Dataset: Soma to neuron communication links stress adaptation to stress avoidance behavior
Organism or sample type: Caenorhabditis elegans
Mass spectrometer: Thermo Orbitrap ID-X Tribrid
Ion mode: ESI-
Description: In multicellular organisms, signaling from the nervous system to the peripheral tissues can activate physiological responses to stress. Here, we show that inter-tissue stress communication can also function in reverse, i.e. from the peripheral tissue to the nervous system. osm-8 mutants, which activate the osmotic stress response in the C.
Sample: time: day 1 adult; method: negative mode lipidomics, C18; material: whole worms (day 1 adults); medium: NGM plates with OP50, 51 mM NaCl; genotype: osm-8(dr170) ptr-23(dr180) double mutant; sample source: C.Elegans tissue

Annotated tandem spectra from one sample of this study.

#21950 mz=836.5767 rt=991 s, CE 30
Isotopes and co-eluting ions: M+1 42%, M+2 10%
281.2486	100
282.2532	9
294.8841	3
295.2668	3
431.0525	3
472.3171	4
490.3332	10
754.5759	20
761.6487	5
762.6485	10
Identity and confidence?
Not annotated.

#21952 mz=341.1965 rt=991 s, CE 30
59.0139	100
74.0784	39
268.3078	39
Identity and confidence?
Ion formula C18H29O6-; adduct and structure open.
Assigned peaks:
  59.0139 C2H3O2-

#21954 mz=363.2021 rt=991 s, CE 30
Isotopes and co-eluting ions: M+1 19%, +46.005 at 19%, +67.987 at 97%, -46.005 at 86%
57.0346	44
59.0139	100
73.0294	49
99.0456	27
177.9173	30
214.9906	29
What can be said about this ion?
Ion formula C17H31O8-; adduct and structure open.
Assigned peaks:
  57.0346 C3H5O-
  59.0139 C2H3O2-
  73.0294 C3H5O2-
  99.0456 C5H7O2-

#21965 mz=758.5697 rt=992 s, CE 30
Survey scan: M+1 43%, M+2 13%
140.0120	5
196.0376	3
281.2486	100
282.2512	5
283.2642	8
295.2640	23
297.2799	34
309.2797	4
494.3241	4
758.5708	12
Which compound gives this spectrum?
PE 18:1_19:0, C42H82NO8P, [M-H]-; phosphatidylethanolamine by its class-specific fragments.
Assigned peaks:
  140.0120 C2H7NO4P-
  281.2486 C18H33O2-
  283.2642 C18H35O2-
  295.2640 C19H35O2-
  297.2799 C19H37O2-
  494.3241 C24H49NO7P-
  758.5708 precursor

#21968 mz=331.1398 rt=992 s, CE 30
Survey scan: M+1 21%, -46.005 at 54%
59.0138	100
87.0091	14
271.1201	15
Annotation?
Ion formula C15H23O8-; adduct and structure open.
Assigned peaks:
  59.0138 C2H3O2-
  87.0091 C3H3O3-
